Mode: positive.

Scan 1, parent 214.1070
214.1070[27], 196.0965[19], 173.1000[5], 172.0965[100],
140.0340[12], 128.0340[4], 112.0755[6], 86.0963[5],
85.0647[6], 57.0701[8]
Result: Ion C10H16NO4+, likely [M+H]+ of C10H15NO4; structure open. (p = 0.70). Elutes at 201 s.
Peaks:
  m/z 57.0701 C4H9+
  m/z 85.0647 C5H9O+
  m/z 86.0963 C5H12N+
  m/z 112.0755 C6H10NO+
  m/z 128.0340 C5H6NO3+ (loss of C5H10O)
  m/z 140.0340 C6H6NO3+ (loss of C4H10O)
  m/z 172.0965 C8H14NO3+ (loss of C2H2O)
  m/z 196.0965 C10H14NO3+ (loss of H2O)
  m/z 214.1070 C10H16NO4+ precursor

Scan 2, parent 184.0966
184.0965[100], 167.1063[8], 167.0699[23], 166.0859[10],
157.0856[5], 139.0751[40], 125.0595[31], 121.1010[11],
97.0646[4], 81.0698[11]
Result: Composition C9H14NO3+; not identified further. (p = 1.00). Elutes at 203 s.
Peaks:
  m/z 81.0698 C6H9+
  m/z 97.0646 C6H9O+ (loss of C3H5NO2)
  m/z 125.0595 C7H9O2+ (loss of C2H5NO)
  m/z 139.0751 C8H11O2+ (loss of CH3NO)
  m/z 157.0856 C8H13O3+ (loss of HCN)
  m/z 166.0859 C9H12NO2+ (loss of H2O)
  m/z 167.0699 C9H11O3+ (loss of NH3)
  m/z 184.0965 C9H14NO3+ precursor

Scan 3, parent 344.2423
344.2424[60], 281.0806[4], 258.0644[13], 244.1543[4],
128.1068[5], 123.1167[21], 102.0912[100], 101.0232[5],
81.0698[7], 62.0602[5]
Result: Ion C18H34NO5+, likely [M+H]+ of C18H33NO5; structure open. Likely class: Fatty Acyls. (p = 0.95). Elutes at 204 s.
Possible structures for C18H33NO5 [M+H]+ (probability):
  0.07 CCCOC(=O)CCC(=O)OC1CC(C)(C)N(CCO)C(C)(C)C1 (in silico)
  0.04 CC(C)OC(=O)CCC(=O)OC1CC(C)(C)N(CCO)C(C)(C)C1 (in silico)
  0.89 none of these
Peaks:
  m/z 62.0602 C2H8NO+
  m/z 81.0698 C6H9+
  m/z 101.0232 C4H5O3+
  m/z 102.0912 C5H12NO+
  m/z 123.1167 C9H15+
  m/z 128.1068 C7H14NO+
  m/z 344.2424 C18H34NO5+ precursor

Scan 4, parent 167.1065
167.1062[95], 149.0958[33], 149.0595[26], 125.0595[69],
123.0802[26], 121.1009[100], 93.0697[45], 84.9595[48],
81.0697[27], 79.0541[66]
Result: Composition C10H15O2+; not identified further. (p = 1.00). Elutes at 205 s.
Peaks:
  m/z 79.0541 C6H7+ (loss of C4H8O2)
  m/z 81.0697 C6H9+ (loss of C4H6O2)
  m/z 93.0697 C7H9+ (loss of C3H6O2)
  m/z 121.1009 C9H13+ (loss of CH2O2)
  m/z 123.0802 C8H11O+ (loss of C2H4O)
  m/z 125.0595 C7H9O2+ (loss of C3H6)
  m/z 149.0958 C10H13O+ (loss of H2O)
  m/z 167.1062 C10H15O2+ precursor

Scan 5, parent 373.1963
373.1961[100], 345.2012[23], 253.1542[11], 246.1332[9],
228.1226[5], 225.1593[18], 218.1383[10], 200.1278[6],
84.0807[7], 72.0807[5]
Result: Composition C17H29N2O7+; not identified further. (p = 0.93). Elutes at 206 s.
Peaks:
  m/z 72.0807 C4H10N+
  m/z 84.0807 C5H10N+
  m/z 200.1278 C10H18NO3+
  m/z 218.1383 C10H20NO4+
  m/z 225.1593 C12H21N2O2+
  m/z 228.1226 C11H18NO4+
  m/z 246.1332 C11H20NO5+
  m/z 253.1542 C13H21N2O3+
  m/z 345.2012 C16H29N2O6+ (loss of CO)
  m/z 373.1961 C17H29N2O7+ precursor

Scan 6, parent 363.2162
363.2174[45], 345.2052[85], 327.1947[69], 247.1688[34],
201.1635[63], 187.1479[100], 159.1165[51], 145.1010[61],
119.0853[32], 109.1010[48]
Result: Composition C21H31O5+; not identified further. (p = 1.00). Elutes at 207 s.
Peaks:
  m/z 109.1010 C8H13+
  m/z 119.0853 C9H11+
  m/z 145.1010 C11H13+
  m/z 159.1165 C12H15+
  m/z 187.1479 C14H19+
  m/z 201.1635 C15H21+
  m/z 247.1688 C16H23O2+
  m/z 327.1947 C21H27O3+ (loss of 2 H2O)
  m/z 345.2052 C21H29O4+ (loss of H2O)
  m/z 363.2174 C21H31O5+ precursor

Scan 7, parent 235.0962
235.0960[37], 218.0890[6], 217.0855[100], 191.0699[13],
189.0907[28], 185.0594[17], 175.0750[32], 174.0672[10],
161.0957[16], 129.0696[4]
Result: Composition C13H15O4+; not identified further. (p = 1.00). Elutes at 211 s.
Peaks:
  m/z 161.0957 C11H13O+ (loss of C2H2O3)
  m/z 175.0750 C11H11O2+ (loss of C2H4O2)
  m/z 185.0594 C12H9O2+ (loss of CH6O2)
  m/z 189.0907 C12H13O2+ (loss of CH2O2)
  m/z 191.0699 C11H11O3+ (loss of C2H4O)
  m/z 217.0855 C13H13O3+ (loss of H2O)
  m/z 235.0960 C13H15O4+ precursor

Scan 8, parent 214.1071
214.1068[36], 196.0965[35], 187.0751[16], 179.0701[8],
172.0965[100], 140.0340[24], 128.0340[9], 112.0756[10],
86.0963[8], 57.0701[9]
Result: Ion C10H16NO4+, likely [M+H]+ of C10H15NO4; structure open. (p = 0.93). Elutes at 212 s.
Peaks:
  m/z 57.0701 C4H9+
  m/z 86.0963 C5H12N+
  m/z 112.0756 C6H10NO+
  m/z 128.0340 C5H6NO3+ (loss of C5H10O)
  m/z 140.0340 C6H6NO3+ (loss of C4H10O)
  m/z 172.0965 C8H14NO3+ (loss of C2H2O)
  m/z 179.0701 C10H11O3+ (loss of H2O + NH3)
  m/z 196.0965 C10H14NO3+ (loss of H2O)
  m/z 214.1068 C10H16NO4+ precursor

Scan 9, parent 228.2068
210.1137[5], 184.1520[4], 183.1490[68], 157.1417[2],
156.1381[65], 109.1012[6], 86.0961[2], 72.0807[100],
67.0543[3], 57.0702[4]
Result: Composition C12H26N3O+; not identified further. (p = 0.92). Elutes at 212 s.
Peaks:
  m/z 57.0702 C4H9+
  m/z 72.0807 C4H10N+
  m/z 109.1012 C8H13+
  m/z 156.1381 C9H18NO+ (loss of C3H8N2)
  m/z 183.1490 C10H19N2O+ (loss of C2H7N)

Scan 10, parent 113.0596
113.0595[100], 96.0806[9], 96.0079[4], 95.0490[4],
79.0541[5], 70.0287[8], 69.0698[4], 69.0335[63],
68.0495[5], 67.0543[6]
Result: Composition C6H9O2+; not identified further. (p = 1.00). Elutes at 215 s.
Possible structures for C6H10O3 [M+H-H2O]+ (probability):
  0.39 (Hydroxyethyl)methacrylate, C=C(C)C(=O)OCCO
  0.61 none of these
Peaks:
  m/z 67.0543 C5H7+ (loss of CH2O2)
  m/z 69.0335 C4H5O+ (loss of C2H4O)
  m/z 69.0698 C5H9+ (loss of CO2)
  m/z 95.0490 C6H7O+ (loss of H2O)
  m/z 113.0595 C6H9O2+ precursor

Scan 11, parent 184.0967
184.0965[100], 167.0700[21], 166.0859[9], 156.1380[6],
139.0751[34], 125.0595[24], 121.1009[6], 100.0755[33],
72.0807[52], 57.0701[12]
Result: Composition C9H14NO3+; not identified further. (p = 1.00). Elutes at 216 s.
Peaks:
  m/z 57.0701 C4H9+
  m/z 72.0807 C4H10N+
  m/z 100.0755 C5H10NO+ (loss of C4H4O2)
  m/z 125.0595 C7H9O2+ (loss of C2H5NO)
  m/z 139.0751 C8H11O2+ (loss of CH3NO)
  m/z 166.0859 C9H12NO2+ (loss of H2O)
  m/z 167.0700 C9H11O3+ (loss of NH3)
  m/z 184.0965 C9H14NO3+ precursor

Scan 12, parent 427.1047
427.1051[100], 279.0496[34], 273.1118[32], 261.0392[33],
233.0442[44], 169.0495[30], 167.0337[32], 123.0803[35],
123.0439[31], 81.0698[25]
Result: Composition C19H23O9S+; not identified further. (p = 0.99). Elutes at 217 s.
Peaks:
  m/z 81.0698 C6H9+
  m/z 123.0439 C7H7O2+
  m/z 123.0803 C8H11O+
  m/z 167.0337 C8H7O4+
  m/z 169.0495 C8H9O4+
  m/z 233.0442 C12H9O5+
  m/z 261.0392 C13H9O6+
  m/z 273.1118 C16H17O4+
  m/z 279.0496 C13H11O7+
  m/z 427.1051 C19H23O9S+ precursor

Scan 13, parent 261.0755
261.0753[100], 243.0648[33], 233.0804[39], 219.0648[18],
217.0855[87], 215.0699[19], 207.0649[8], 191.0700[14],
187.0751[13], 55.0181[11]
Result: Composition C14H13O5+; not identified further. (p = 1.00). Elutes at 218 s.
Peaks:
  m/z 55.0181 C3H3O+
  m/z 187.0751 C12H11O2+ (loss of C2H2O3)
  m/z 191.0700 C11H11O3+ (loss of C3H2O2)
  m/z 207.0649 C11H11O4+ (loss of C3H2O)
  m/z 215.0699 C13H11O3+ (loss of CH2O2)
  m/z 217.0855 C13H13O3+ (loss of CO2)
  m/z 219.0648 C12H11O4+ (loss of C2H2O)
  m/z 233.0804 C13H13O4+ (loss of CO)
  m/z 243.0648 C14H11O4+ (loss of H2O)
  m/z 261.0753 C14H13O5+ precursor

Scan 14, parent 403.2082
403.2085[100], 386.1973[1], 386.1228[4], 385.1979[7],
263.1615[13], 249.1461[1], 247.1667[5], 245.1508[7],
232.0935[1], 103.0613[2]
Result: Ion C21H32NaO6+, likely [M+Na]+ of C21H32O6; structure open. (p = 0.92). Elutes at 221 s.
Peaks:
  m/z 245.1508 C14H22NaO2+
  m/z 247.1667 C14H24NaO2+
  m/z 249.1461 C13H22NaO3+
  m/z 263.1615 C14H24NaO3+
  m/z 385.1979 C21H30NaO5+ (loss of H2O)
  m/z 403.2085 C21H32NaO6+ precursor

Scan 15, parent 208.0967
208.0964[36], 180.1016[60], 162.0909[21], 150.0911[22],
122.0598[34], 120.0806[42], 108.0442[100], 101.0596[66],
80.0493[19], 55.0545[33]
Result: Composition C11H14NO3+; not identified further. (p = 0.99). Elutes at 222 s.
Possible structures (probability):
  0.06 5-[2-formyl-5-(hydroxymethyl)pyrrol-1-yl]pentanoic acid, O=Cc1ccc(CO)n1CCCCC(=O)O as [M+H-H2O]+ (in silico)
  0.06 CC(C)C1C(=O)OCc2ccc(C=O)n21 as [M+H]+
  0.03 CC(CC(=O)O)Cn1c(C=O)ccc1CO as [M+H-H2O]+ (in silico)
  0.85 none of these
Peaks:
  m/z 55.0545 C4H7+
  m/z 80.0493 C5H6N+
  m/z 101.0596 C5H9O2+
  m/z 108.0442 C6H6NO+
  m/z 120.0806 C8H10N+ (loss of C3H4O3)
  m/z 122.0598 C7H8NO+ (loss of C4H6O2)
  m/z 150.0911 C9H12NO+ (loss of C2H2O2)
  m/z 162.0909 C10H12NO+ (loss of CH2O2)
  m/z 180.1016 C10H14NO2+ (loss of CO)
  m/z 208.0964 C11H14NO3+ precursor

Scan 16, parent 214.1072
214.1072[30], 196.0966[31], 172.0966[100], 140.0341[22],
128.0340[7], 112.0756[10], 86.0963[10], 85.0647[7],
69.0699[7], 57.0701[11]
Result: Ion C10H16NO4+, likely [M+H]+ of C10H15NO4; structure open. (p = 0.95). Elutes at 223 s.
Peaks:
  m/z 57.0701 C4H9+
  m/z 69.0699 C5H9+
  m/z 85.0647 C5H9O+
  m/z 86.0963 C5H12N+
  m/z 112.0756 C6H10NO+
  m/z 128.0340 C5H6NO3+ (loss of C5H10O)
  m/z 140.0341 C6H6NO3+ (loss of C4H10O)
  m/z 172.0966 C8H14NO3+ (loss of C2H2O)
  m/z 196.0966 C10H14NO3+ (loss of H2O)
  m/z 214.1072 C10H16NO4+ precursor

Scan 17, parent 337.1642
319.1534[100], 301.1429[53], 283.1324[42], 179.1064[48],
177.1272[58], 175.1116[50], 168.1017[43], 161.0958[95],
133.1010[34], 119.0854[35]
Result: Composition C18H25O6+; not identified further. (p = 0.99). Elutes at 223 s.
Peaks:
  m/z 119.0854 C9H11+
  m/z 133.1010 C10H13+
  m/z 161.0958 C11H13O+
  m/z 175.1116 C12H15O+
  m/z 177.1272 C12H17O+
  m/z 179.1064 C11H15O2+
  m/z 283.1324 C18H19O3+ (loss of 3 H2O)
  m/z 301.1429 C18H21O4+ (loss of 2 H2O)
  m/z 319.1534 C18H23O5+ (loss of H2O)

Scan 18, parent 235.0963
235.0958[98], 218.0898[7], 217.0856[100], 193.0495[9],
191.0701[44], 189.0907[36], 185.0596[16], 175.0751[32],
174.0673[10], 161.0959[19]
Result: Ion C13H15O4+, likely [M+H]+ of C13H14O4; structure open. (p = 0.84). Elutes at 223 s.
Peaks:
  m/z 161.0959 C11H13O+ (loss of C2H2O3)
  m/z 174.0673 C11H10O2+•
  m/z 175.0751 C11H11O2+ (loss of C2H4O2)
  m/z 185.0596 C12H9O2+ (loss of CH6O2)
  m/z 189.0907 C12H13O2+ (loss of CH2O2)
  m/z 191.0701 C11H11O3+ (loss of C2H4O)
  m/z 193.0495 C10H9O4+ (loss of C3H6)
  m/z 217.0856 C13H13O3+ (loss of H2O)
  m/z 235.0958 C13H15O4+ precursor

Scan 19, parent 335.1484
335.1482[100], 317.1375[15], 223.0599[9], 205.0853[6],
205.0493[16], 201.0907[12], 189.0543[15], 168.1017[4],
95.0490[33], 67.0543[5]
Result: Ion C18H23O6+, likely [M+H]+ of C18H22O6; structure open. (p = 0.80). Elutes at 223 s.
Peaks:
  m/z 67.0543 C5H7+
  m/z 95.0490 C6H7O+
  m/z 189.0543 C11H9O3+
  m/z 201.0907 C13H13O2+
  m/z 205.0493 C11H9O4+
  m/z 205.0853 C12H13O3+
  m/z 223.0599 C11H11O5+
  m/z 317.1375 C18H21O5+ (loss of H2O)
  m/z 335.1482 C18H23O6+ precursor

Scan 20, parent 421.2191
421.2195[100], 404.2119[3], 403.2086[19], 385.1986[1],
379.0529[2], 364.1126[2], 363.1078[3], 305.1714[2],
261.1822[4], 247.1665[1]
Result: Ion C21H34NaO7+, likely [M+Na]+ of C21H34O7; structure open. (p = 0.97). Elutes at 224 s.
Peaks:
  m/z 247.1665 C14H24NaO2+
  m/z 261.1822 C15H26NaO2+
  m/z 305.1714 C16H26NaO4+
  m/z 403.2086 C21H32NaO6+ (loss of H2O)
  m/z 421.2195 C21H34NaO7+ precursor

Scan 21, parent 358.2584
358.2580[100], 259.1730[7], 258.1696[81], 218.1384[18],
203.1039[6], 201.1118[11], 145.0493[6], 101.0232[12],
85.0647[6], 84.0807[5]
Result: Ion C19H36NO5+, likely [M+H]+ of C19H35NO5; structure open. (p = 0.98). Elutes at 224 s.
Possible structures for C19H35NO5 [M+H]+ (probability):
  0.20 CCCCOC(=O)CCC(=O)OCCN1C(C)(C)CC(O)CC1(C)C (in silico)
  0.03 CC(C)COC(=O)CCC(=O)OCCN1C(C)(C)CC(O)CC1(C)C (in silico)
  0.77 none of these
Peaks:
  m/z 84.0807 C5H10N+
  m/z 85.0647 C5H9O+
  m/z 101.0232 C4H5O3+
  m/z 145.0493 C6H9O4+
  m/z 201.1118 C10H17O4+
  m/z 218.1384 C10H20NO4+
  m/z 258.1696 C13H24NO4+
  m/z 358.2580 C19H36NO5+ precursor

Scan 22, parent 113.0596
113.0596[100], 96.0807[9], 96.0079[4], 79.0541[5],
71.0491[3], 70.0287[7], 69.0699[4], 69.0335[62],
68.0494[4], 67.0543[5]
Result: Composition C6H9O2+; not identified further. (p = 1.00). Elutes at 226 s.
Possible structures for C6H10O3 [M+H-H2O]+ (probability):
  0.39 (Hydroxyethyl)methacrylate, C=C(C)C(=O)OCCO
  0.61 none of these
Peaks:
  m/z 67.0543 C5H7+ (loss of CH2O2)
  m/z 69.0335 C4H5O+ (loss of C2H4O)
  m/z 69.0699 C5H9+ (loss of CO2)
  m/z 71.0491 C4H7O+ (loss of C2H2O)
  m/z 113.0596 C6H9O2+ precursor

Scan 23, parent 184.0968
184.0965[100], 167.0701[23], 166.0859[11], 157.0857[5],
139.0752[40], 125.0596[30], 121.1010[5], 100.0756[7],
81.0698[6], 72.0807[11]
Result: Ion C9H14NO3+, likely [M+H]+ of C9H13NO3; structure open. (p = 0.91). Elutes at 226 s.
Possible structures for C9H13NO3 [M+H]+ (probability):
  0.15 3-Aipta, CC(=O)C1=C(O)C(C(C)C)NC1=O
  0.85 none of these
Peaks:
  m/z 72.0807 C4H10N+
  m/z 81.0698 C6H9+
  m/z 100.0756 C5H10NO+ (loss of C4H4O2)
  m/z 125.0596 C7H9O2+ (loss of C2H5NO)
  m/z 139.0752 C8H11O2+ (loss of CH3NO)
  m/z 157.0857 C8H13O3+ (loss of HCN)
  m/z 166.0859 C9H12NO2+ (loss of H2O)
  m/z 167.0701 C9H11O3+ (loss of NH3)
  m/z 184.0965 C9H14NO3+ precursor

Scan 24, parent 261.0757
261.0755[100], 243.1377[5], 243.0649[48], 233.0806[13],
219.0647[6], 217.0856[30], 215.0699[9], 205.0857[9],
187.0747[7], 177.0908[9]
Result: Composition C14H13O5+; not identified further. (p = 1.00). Elutes at 228 s.
Peaks:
  m/z 177.0908 C11H13O2+ (loss of C3O3)
  m/z 187.0747 C12H11O2+ (loss of C2H2O3)
  m/z 205.0857 C12H13O3+ (loss of C2O2)
  m/z 215.0699 C13H11O3+ (loss of CH2O2)
  m/z 217.0856 C13H13O3+ (loss of CO2)
  m/z 219.0647 C12H11O4+ (loss of C2H2O)
  m/z 233.0806 C13H13O4+ (loss of CO)
  m/z 243.0649 C14H11O4+ (loss of H2O)
  m/z 261.0755 C14H13O5+ precursor

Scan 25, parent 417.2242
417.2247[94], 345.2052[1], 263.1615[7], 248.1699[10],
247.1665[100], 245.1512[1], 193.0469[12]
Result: Ion C22H34NaO6+, likely [M+Na]+ of C22H34O6; structure open. Likely class: Prenol lipids. (p = 0.96). Elutes at 229 s.
Possible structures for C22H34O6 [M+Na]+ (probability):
  0.44 Guignardone W, COC1CC(O)C2=C(CC3C(C(C)=CCC(O)C(C)(C)O)CCC3(C)O2)C1=O
  0.56 none of these
Peaks:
  m/z 193.0469 C8H10NaO4+
  m/z 247.1665 C14H24NaO2+
  m/z 263.1615 C14H24NaO3+
  m/z 417.2247 C22H34NaO6+ precursor

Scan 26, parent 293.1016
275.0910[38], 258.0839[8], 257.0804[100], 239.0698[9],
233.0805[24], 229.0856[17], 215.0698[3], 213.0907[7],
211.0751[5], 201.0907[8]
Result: Formula C15H16O6, ion [M+H]+. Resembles Altenuene (COc1cc(O)c2c(c1)C1=CC(O)C(O)CC1(C)OC2=O) but not peak for peak; possibly an isomer. Compound class: Organoheterocyclic compounds / Benzopyrans. Elutes at 229 s.
Peaks:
  m/z 201.0907 C13H13O2+ (loss of C2H4O4)
  m/z 211.0751 C14H11O2+ (loss of CH6O4)
  m/z 213.0907 C14H13O2+ (loss of CH4O4)
  m/z 215.0698 C13H11O3+ (loss of C2H6O3)
  m/z 229.0856 C14H13O3+ (loss of CH2O2 + H2O)
  m/z 239.0698 C15H11O3+ (loss of 3 H2O)
  m/z 257.0804 C15H13O4+ (loss of 2 H2O)
  m/z 275.0910 C15H15O5+ (loss of H2O)

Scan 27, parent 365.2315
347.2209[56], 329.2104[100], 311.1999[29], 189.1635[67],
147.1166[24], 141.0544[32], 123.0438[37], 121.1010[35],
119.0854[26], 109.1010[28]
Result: Composition C21H33O5+; not identified further. (p = 1.00). Elutes at 233 s.
Peaks:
  m/z 109.1010 C8H13+
  m/z 119.0854 C9H11+
  m/z 121.1010 C9H13+
  m/z 123.0438 C7H7O2+
  m/z 141.0544 C7H9O3+
  m/z 147.1166 C11H15+
  m/z 189.1635 C14H21+
  m/z 311.1999 C21H27O2+ (loss of 3 H2O)
  m/z 329.2104 C21H29O3+ (loss of 2 H2O)
  m/z 347.2209 C21H31O4+ (loss of H2O)

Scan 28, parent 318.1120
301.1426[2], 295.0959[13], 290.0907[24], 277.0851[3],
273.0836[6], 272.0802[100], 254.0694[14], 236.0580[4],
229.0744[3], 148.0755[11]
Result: No annotation. Elutes at 234 s.

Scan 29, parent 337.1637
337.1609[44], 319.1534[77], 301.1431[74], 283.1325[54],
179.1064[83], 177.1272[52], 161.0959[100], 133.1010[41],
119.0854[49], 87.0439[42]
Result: Ion C18H25O6+, likely [M+H]+ of C18H24O6; structure open. (p = 0.71). Elutes at 234 s.
Peaks:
  m/z 87.0439 C4H7O2+
  m/z 119.0854 C9H11+
  m/z 133.1010 C10H13+
  m/z 161.0959 C11H13O+
  m/z 177.1272 C12H17O+
  m/z 179.1064 C11H15O2+
  m/z 283.1325 C18H19O3+ (loss of 3 H2O)
  m/z 301.1431 C18H21O4+ (loss of 2 H2O)
  m/z 319.1534 C18H23O5+ (loss of H2O)
  m/z 337.1609 C18H25O6+ precursor

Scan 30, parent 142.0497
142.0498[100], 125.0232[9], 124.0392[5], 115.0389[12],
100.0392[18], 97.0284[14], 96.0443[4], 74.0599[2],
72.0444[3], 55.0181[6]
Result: Ion C6H8NO3+, likely [M+H]+ of C6H7NO3; structure open. (p = 0.86). Elutes at 234 s.
Possible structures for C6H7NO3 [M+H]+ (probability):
  0.06 azepane-2,4,5-trione, O=C1CC(=O)C(=O)CCN1
  0.04 4-acetyl-3-hydroxy-1,2-dihydropyrrol-5-one, CC(=O)C1=C(O)CNC1=O
  0.03 4-hydroxy-6-oxo-2,3-dihydro-1H-pyridine-5-carbaldehyde, O=CC1=C(O)CCNC1=O
  0.03 3-acetyl-4-hydroxy-1,2-dihydropyrrol-5-one, CC(=O)C1=C(O)C(=O)NC1
  0.84 none of these
Peaks:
  m/z 55.0181 C3H3O+ (loss of C3H5NO2)
  m/z 72.0444 C3H6NO+ (loss of C3H2O2)
  m/z 96.0443 C5H6NO+ (loss of CH2O2)
  m/z 97.0284 C5H5O2+ (loss of CH3NO)
  m/z 100.0392 C4H6NO2+ (loss of C2H2O)
  m/z 115.0389 C5H7O3+ (loss of HCN)
  m/z 124.0392 C6H6NO2+ (loss of H2O)
  m/z 125.0232 C6H5O3+ (loss of NH3)
  m/z 142.0498 C6H8NO3+ precursor

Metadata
Species: Alternaria
Mass spectrometer: Q Exactive
Material: fungal culture extract
Extract: ethyl acetate
Time: 3 weeks
Method: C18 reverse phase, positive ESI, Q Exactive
Data set: Chemical and Genetic Fungal Diversity
Keywords: LCMS, ALTERNARIA
